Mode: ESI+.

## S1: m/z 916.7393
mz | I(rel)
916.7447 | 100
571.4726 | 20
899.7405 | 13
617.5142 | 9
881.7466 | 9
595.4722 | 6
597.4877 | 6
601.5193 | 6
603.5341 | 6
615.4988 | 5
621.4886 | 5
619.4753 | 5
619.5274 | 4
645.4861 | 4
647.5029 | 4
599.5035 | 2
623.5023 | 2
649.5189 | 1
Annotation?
Ion formula C59H98NO6+; adduct and structure open. Class: Glycerolipids. It comes off at 9.6 min.
Assigned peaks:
m/z 571.4726 C37H63O4+
m/z 595.4722 C39H63O4+
m/z 597.4877 C39H65O4+
m/z 599.5035 C39H67O4+
m/z 601.5193 C39H69O4+
m/z 603.5341 C39H71O4+
m/z 615.4988 C39H67O5+
m/z 617.5142 C39H69O5+
m/z 619.4753 C41H63O4+
m/z 619.5274 C39H71O5+
m/z 621.4886 C41H65O4+
m/z 623.5023 C41H67O4+
m/z 645.4861 C43H65O4+
m/z 647.5029 C43H67O4+
m/z 649.5189 C43H69O4+
m/z 899.7405 C59H97NO5+•
m/z 916.7447 C59H98NO6+ (precursor)

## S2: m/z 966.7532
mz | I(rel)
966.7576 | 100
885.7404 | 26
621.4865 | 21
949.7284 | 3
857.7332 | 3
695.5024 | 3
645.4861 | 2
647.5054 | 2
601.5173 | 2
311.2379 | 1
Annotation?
Ion formula C63H100NO6+; adduct and structure open. Class: Glycerolipids. It comes off at 9.7 min.
Assigned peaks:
m/z 311.2379 C22H31O+
m/z 601.5173 C39H69O4+
m/z 621.4865 C41H65O4+
m/z 645.4861 C43H65O4+
m/z 647.5054 C43H67O4+
m/z 695.5024 C47H67O4+
m/z 857.7332 C58H97O4+
m/z 885.7404 C62H95NO2+•
m/z 949.7284 C63H97O6+ (loss of NH3)
m/z 966.7576 C63H100NO6+ (precursor)

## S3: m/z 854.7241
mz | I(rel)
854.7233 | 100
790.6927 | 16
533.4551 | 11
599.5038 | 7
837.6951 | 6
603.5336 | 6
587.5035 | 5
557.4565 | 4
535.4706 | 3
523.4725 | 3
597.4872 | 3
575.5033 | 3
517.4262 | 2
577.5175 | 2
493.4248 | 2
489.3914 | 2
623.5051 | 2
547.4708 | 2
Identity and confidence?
Ion formula C54H96NO6+; adduct and structure open. It comes off at 9.7 min.
Assigned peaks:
m/z 489.3914 C31H53O4+
m/z 493.4248 C31H57O4+
m/z 517.4262 C33H57O4+
m/z 523.4725 C33H63O4+
m/z 533.4551 C34H61O4+
m/z 535.4706 C34H63O4+
m/z 547.4708 C35H63O4+
m/z 557.4565 C36H61O4+
m/z 575.5033 C37H67O4+
m/z 577.5175 C37H69O4+
m/z 587.5035 C38H67O4+
m/z 597.4872 C39H65O4+
m/z 599.5038 C39H67O4+
m/z 603.5336 C39H71O4+
m/z 623.5051 C41H67O4+
m/z 790.6927 C49H92NO6+ (loss of C5H4)
m/z 837.6951 C54H93O6+ (loss of NH3)
m/z 854.7233 C54H96NO6+ (precursor)

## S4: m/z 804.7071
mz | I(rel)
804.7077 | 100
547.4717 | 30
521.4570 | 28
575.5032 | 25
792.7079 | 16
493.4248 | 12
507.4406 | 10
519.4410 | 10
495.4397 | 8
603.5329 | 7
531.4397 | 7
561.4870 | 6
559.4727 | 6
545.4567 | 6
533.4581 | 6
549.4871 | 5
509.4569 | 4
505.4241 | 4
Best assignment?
Ion formula C50H94NO6+; adduct and structure open. It comes off at 9.8 min.
Assigned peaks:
m/z 493.4248 C31H57O4+
m/z 495.4397 C31H59O4+
m/z 505.4241 C32H57O4+
m/z 507.4406 C32H59O4+
m/z 509.4569 C32H61O4+
m/z 519.4410 C33H59O4+
m/z 521.4570 C33H61O4+
m/z 531.4397 C34H59O4+
m/z 533.4581 C34H61O4+
m/z 545.4567 C35H61O4+
m/z 547.4717 C35H63O4+
m/z 549.4871 C35H65O4+
m/z 559.4727 C36H63O4+
m/z 561.4870 C36H65O4+
m/z 575.5032 C37H67O4+
m/z 603.5329 C39H71O4+
m/z 804.7077 C50H94NO6+ (precursor)

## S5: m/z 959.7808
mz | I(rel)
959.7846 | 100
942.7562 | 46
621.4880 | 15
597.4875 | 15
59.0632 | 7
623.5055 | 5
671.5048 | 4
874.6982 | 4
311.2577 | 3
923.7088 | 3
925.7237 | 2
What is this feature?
Ion formula C61H103N2O6+; adduct and structure open. Another ion of the same compound would help confirm this. It comes off at 9.8 min.
Assigned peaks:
m/z 311.2577 C19H35O3+
m/z 597.4875 C39H65O4+
m/z 621.4880 C41H65O4+
m/z 623.5055 C41H67O4+
m/z 671.5048 C45H67O4+
m/z 942.7562 C61H100NO6+ (loss of NH3)
m/z 959.7846 C61H103N2O6+ (precursor)

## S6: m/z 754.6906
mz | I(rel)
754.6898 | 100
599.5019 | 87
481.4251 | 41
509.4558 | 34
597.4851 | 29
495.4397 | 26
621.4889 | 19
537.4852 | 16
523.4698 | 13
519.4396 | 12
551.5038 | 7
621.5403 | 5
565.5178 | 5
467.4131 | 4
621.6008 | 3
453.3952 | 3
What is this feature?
[M+NH4]+ of TG 43:0, C46H88O6 (rule-based lipid annotation). It comes off at 9.8 min.
Assigned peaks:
m/z 481.4251 C30H57O4+
m/z 495.4397 C31H59O4+
m/z 509.4558 C32H61O4+
m/z 523.4698 C33H63O4+
m/z 537.4852 C34H65O4+
m/z 551.5038 C35H67O4+
m/z 565.5178 C36H69O4+
m/z 754.6898 C46H92NO6+ (precursor)

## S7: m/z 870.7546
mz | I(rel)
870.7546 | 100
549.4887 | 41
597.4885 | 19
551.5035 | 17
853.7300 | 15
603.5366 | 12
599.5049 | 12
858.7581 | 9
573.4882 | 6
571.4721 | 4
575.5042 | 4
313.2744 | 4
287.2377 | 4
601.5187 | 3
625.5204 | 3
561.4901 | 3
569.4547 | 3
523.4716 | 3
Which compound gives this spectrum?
Ion formula C55H100NO6+; adduct and structure open. Class: Glycerolipids. It comes off at 10.1 min.
Assigned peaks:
m/z 287.2377 C20H31O+
m/z 313.2744 C19H37O3+
m/z 523.4716 C33H63O4+
m/z 549.4887 C35H65O4+
m/z 551.5035 C35H67O4+
m/z 561.4901 C36H65O4+
m/z 569.4547 C37H61O4+
m/z 571.4721 C37H63O4+
m/z 573.4882 C37H65O4+
m/z 575.5042 C37H67O4+
m/z 597.4885 C39H65O4+
m/z 599.5049 C39H67O4+
m/z 601.5187 C39H69O4+
m/z 603.5366 C39H71O4+
m/z 625.5204 C41H69O4+
m/z 853.7300 C55H97O6+ (loss of NH3)
m/z 870.7546 C55H100NO6+ (precursor)

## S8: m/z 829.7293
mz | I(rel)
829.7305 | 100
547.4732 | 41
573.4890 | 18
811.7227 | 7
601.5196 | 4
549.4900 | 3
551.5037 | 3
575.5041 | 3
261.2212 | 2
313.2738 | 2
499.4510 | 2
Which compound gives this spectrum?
Ion C53H97O6+, likely [M+H]+ of C53H96O6; structure open. Class: Glycerolipids. It comes off at 10.1 min.
Assigned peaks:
m/z 261.2212 C18H29O+
m/z 313.2738 C19H37O3+
m/z 499.4510 C34H59O2+
m/z 547.4732 C35H63O4+
m/z 549.4900 C35H65O4+
m/z 551.5037 C35H67O4+
m/z 573.4890 C37H65O4+
m/z 575.5041 C37H67O4+
m/z 601.5196 C39H69O4+
m/z 829.7305 C53H97O6+ (precursor)

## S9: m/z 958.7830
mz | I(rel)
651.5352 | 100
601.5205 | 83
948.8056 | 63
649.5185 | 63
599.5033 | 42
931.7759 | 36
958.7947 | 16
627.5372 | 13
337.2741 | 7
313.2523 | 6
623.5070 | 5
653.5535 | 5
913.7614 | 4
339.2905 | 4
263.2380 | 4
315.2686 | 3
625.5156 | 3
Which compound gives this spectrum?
triacylglycerol; TG 59:10; C62H100O6; [M+NH4]+. It comes off at 10.2 min.
Assigned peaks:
m/z 313.2523 C22H33O+
m/z 337.2741 C21H37O3+
m/z 599.5033 C39H67O4+
m/z 601.5205 C39H69O4+
m/z 649.5185 C43H69O4+
m/z 651.5352 C43H71O4+
m/z 913.7614 C61H101O5+ (loss of CH3NO)
m/z 931.7759 C61H103O6+ (loss of HCN)
m/z 958.7947 C62H104NO6+ (precursor)

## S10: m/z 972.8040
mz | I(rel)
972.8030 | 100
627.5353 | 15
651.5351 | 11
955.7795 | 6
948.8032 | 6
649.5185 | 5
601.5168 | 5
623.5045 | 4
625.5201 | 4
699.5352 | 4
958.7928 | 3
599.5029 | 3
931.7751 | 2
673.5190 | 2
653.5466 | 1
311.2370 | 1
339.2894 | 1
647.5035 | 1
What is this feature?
Ion formula C63H106NO6+; adduct and structure open. It comes off at 10.2 min.
Assigned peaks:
m/z 311.2370 C22H31O+
m/z 339.2894 C21H39O3+
m/z 599.5029 C39H67O4+
m/z 601.5168 C39H69O4+
m/z 623.5045 C41H67O4+
m/z 625.5201 C41H69O4+
m/z 627.5353 C41H71O4+
m/z 647.5035 C43H67O4+
m/z 649.5185 C43H69O4+
m/z 651.5351 C43H71O4+
m/z 653.5466 C43H73O4+
m/z 673.5190 C45H69O4+
m/z 699.5352 C47H71O4+
m/z 931.7751 C61H103O6+ (loss of C2H3N)
m/z 955.7795 C63H103O6+ (loss of NH3)
m/z 972.8030 C63H106NO6+ (precursor)

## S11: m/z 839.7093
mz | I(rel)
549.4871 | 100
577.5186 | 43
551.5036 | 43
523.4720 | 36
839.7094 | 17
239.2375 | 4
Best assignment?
Tentative composition C52H96NaO6+. It comes off at 10.3 min.
Assigned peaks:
m/z 239.2375 C16H31O+
m/z 839.7094 C52H96NaO6+ (precursor)

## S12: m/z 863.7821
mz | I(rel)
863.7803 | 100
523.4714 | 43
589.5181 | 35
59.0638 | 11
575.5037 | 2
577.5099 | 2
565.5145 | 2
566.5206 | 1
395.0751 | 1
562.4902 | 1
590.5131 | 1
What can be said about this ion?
Ion formula C53H103N2O6+; adduct and structure open. Another ion of the same compound would help confirm this. It comes off at 10.3 min.
Assigned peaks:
m/z 523.4714 C33H63O4+
m/z 575.5037 C37H67O4+
m/z 863.7803 C53H103N2O6+ (precursor)

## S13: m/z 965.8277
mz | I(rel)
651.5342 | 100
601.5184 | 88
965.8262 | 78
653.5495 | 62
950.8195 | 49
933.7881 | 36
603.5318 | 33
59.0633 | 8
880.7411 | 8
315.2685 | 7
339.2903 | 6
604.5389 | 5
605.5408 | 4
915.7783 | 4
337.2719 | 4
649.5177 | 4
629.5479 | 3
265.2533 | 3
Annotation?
Ion formula C61H109N2O6+; adduct and structure open. Another ion of the same compound would help confirm this. It comes off at 10.3 min.
Assigned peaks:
m/z 315.2685 C22H35O+
m/z 337.2719 C21H37O3+
m/z 339.2903 C21H39O3+
m/z 605.5408 C41H69N2O+
m/z 880.7411 C56H98NO6+ (loss of C5H11N)
m/z 965.8262 C61H109N2O6+ (precursor)

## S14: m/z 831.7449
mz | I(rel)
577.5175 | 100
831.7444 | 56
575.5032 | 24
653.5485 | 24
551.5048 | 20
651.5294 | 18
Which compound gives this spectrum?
Ion C53H99O6+, likely [M+H]+ of C53H98O6; structure open. Class: Glycerolipids. It comes off at 10.4 min.
Assigned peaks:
m/z 551.5048 C35H67O4+
m/z 575.5032 C37H67O4+
m/z 577.5175 C37H69O4+
m/z 831.7444 C53H99O6+ (precursor)

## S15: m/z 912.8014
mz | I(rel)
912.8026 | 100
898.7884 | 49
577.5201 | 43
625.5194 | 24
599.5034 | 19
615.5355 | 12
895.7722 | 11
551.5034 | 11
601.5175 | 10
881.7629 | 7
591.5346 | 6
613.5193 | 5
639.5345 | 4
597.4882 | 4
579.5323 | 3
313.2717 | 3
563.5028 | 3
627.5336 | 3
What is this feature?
Ion formula C58H106NO6+; adduct and structure open. Class: Glycerolipids. It comes off at 10.4 min.
Assigned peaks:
m/z 551.5034 C35H67O4+
m/z 563.5028 C36H67O4+
m/z 577.5201 C37H69O4+
m/z 579.5323 C37H71O4+
m/z 591.5346 C38H71O4+
m/z 597.4882 C39H65O4+
m/z 599.5034 C39H67O4+
m/z 601.5175 C39H69O4+
m/z 613.5193 C40H69O4+
m/z 615.5355 C40H71O4+
m/z 625.5194 C41H69O4+
m/z 627.5336 C41H71O4+
m/z 639.5345 C42H71O4+
m/z 881.7629 C57H101O6+ (loss of CH5N)
m/z 895.7722 C58H103O6+ (loss of NH3)
m/z 898.7884 C57H104NO6+ (loss of CH2)
m/z 912.8026 C58H106NO6+ (precursor)

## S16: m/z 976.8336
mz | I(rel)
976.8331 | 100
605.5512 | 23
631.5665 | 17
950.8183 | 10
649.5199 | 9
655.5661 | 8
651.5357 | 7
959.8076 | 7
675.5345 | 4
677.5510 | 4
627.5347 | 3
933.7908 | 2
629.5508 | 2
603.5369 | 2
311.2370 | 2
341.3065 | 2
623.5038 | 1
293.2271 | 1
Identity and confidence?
Ion formula C63H110NO6+; adduct and structure open. Class: Glycerolipids. It comes off at 10.5 min.
Assigned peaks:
m/z 293.2271 C22H29+
m/z 311.2370 C22H31O+
m/z 341.3065 C21H41O3+
m/z 605.5512 C39H73O4+
m/z 623.5038 C41H67O4+
m/z 627.5347 C41H71O4+
m/z 629.5508 C41H73O4+
m/z 631.5665 C41H75O4+
m/z 649.5199 C43H69O4+
m/z 651.5357 C43H71O4+
m/z 655.5661 C43H75O4+
m/z 675.5345 C45H71O4+
m/z 677.5510 C45H73O4+
m/z 933.7908 C61H105O6+ (loss of C2H5N)
m/z 950.8183 C61H108NO6+ (loss of C2H2)
m/z 959.8076 C63H107O6+ (loss of NH3)
m/z 976.8331 C63H110NO6+ (precursor)

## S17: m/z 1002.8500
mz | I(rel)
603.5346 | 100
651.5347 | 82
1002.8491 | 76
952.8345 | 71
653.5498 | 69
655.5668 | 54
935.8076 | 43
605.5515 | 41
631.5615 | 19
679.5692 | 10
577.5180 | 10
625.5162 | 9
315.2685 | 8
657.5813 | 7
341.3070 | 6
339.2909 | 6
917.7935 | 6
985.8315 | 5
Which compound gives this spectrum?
Ion formula C65H112NO6+; adduct and structure open. Class: Glycerolipids. It comes off at 10.5 min.
Assigned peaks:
m/z 315.2685 C22H35O+
m/z 339.2909 C21H39O3+
m/z 577.5180 C37H69O4+
m/z 603.5346 C39H71O4+
m/z 605.5515 C39H73O4+
m/z 625.5162 C41H69O4+
m/z 651.5347 C43H71O4+
m/z 653.5498 C43H73O4+
m/z 655.5668 C43H75O4+
m/z 657.5813 C43H77O4+
m/z 679.5692 C45H75O4+
m/z 917.7935 C61H105O5+ (loss of C4H7NO)
m/z 935.8076 C61H107O6+ (loss of C4H5N)
m/z 952.8345 C61H110NO6+ (loss of C4H2)
m/z 1002.8491 C65H112NO6+ (precursor)

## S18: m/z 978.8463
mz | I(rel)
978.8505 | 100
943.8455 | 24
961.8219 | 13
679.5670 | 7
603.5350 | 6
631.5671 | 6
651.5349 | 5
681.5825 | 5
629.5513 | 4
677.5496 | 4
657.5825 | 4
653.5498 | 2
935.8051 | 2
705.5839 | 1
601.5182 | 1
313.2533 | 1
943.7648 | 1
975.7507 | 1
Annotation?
triacylglycerol; TG 60:7; C63H108O6; [M+NH4]+. It comes off at 10.6 min.
Assigned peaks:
m/z 601.5182 C39H69O4+
m/z 603.5350 C39H71O4+
m/z 629.5513 C41H73O4+
m/z 631.5671 C41H75O4+
m/z 651.5349 C43H71O4+
m/z 653.5498 C43H73O4+
m/z 657.5825 C43H77O4+
m/z 677.5496 C45H73O4+
m/z 679.5670 C45H75O4+
m/z 681.5825 C45H77O4+
m/z 705.5839 C47H77O4+
m/z 935.8051 C61H107O6+ (loss of C2H5N)
m/z 961.8219 C63H109O6+ (loss of NH3)
m/z 978.8505 C63H112NO6+ (precursor)

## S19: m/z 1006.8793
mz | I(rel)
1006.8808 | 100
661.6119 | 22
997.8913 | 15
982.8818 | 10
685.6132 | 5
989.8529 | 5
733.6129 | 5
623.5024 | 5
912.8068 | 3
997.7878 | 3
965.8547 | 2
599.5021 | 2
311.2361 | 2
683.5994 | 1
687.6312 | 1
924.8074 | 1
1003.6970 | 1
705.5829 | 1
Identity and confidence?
Ion formula C65H116NO6+; adduct and structure open. It comes off at 10.9 min.
Assigned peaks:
m/z 311.2361 C22H31O+
m/z 599.5021 C39H67O4+
m/z 623.5024 C41H67O4+
m/z 661.6119 C43H81O4+
m/z 683.5994 C45H79O4+
m/z 685.6132 C45H81O4+
m/z 733.6129 C49H81O4+
m/z 965.8547 C63H113O6+ (loss of C2H3N)
m/z 989.8529 C65H113O6+ (loss of NH3)
m/z 1006.8808 C65H116NO6+ (precursor)

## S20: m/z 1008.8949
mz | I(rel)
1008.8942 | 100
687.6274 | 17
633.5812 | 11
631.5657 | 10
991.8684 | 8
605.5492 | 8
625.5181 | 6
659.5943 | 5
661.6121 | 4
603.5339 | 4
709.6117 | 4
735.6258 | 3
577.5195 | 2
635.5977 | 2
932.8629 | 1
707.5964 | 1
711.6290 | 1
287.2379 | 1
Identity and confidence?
Lipid: TG 62:6 (C65H114O6, [M+NH4]+). It comes off at 11.0 min.
Assigned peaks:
m/z 287.2379 C20H31O+
m/z 577.5195 C37H69O4+
m/z 603.5339 C39H71O4+
m/z 605.5492 C39H73O4+
m/z 625.5181 C41H69O4+
m/z 631.5657 C41H75O4+
m/z 633.5812 C41H77O4+
m/z 635.5977 C41H79O4+
m/z 659.5943 C43H79O4+
m/z 661.6121 C43H81O4+
m/z 687.6274 C45H83O4+
m/z 707.5964 C47H79O4+
m/z 709.6117 C47H81O4+
m/z 711.6290 C47H83O4+
m/z 735.6258 C49H83O4+
m/z 932.8629 C59H114NO6+ (loss of C6H4)
m/z 991.8684 C65H115O6+ (loss of NH3)
m/z 1008.8942 C65H118NO6+ (precursor)

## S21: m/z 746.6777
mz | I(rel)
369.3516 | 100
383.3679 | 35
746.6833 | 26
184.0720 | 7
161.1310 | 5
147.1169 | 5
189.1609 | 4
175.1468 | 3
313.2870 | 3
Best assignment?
Lipid: CE 24:4 (C51H84O2, [M+NH4]+). It comes off at 11.1 min.
Assigned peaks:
m/z 147.1169 C11H15+
m/z 369.3516 C27H45+
m/z 383.3679 C28H47+
m/z 746.6833 C51H88NO2+ (precursor)

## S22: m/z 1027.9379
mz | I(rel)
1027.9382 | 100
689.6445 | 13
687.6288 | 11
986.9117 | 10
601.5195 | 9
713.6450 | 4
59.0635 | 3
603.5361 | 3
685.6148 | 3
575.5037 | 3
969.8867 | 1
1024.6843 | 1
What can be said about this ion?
Ion formula C65H123N2O6+; adduct and structure open. Another ion of the same compound would help confirm this. It comes off at 11.3 min.
Assigned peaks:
m/z 575.5037 C37H67O4+
m/z 601.5195 C39H69O4+
m/z 603.5361 C39H71O4+
m/z 685.6148 C45H81O4+
m/z 687.6288 C45H83O4+
m/z 689.6445 C45H85O4+
m/z 713.6450 C47H85O4+
m/z 969.8867 C63H117O6+ (loss of C2H6N2)
m/z 986.9117 C63H120NO6+ (loss of C2H3N)
m/z 1027.9382 C65H123N2O6+ (precursor)

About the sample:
Sample origin: Rattus norvegicus
Preparation in this study: Lipid extraction from supraspinatus muscle.
Study design: Rats received bilateral rotator cuff tears of the supraspinatus muscle. Muscle lipidomes were profiled at 0, 10, 30 and 60 days after surgery to follow changes over time.
Sample metadata: time: 30 days after surgery; setting: right shoulder; material: supraspinatus muscle; health: rotator cuff tear
Title: Metabolomics Workbench ST000666 - GNPS - Rat Rotator Cuff Lipidomics
Repository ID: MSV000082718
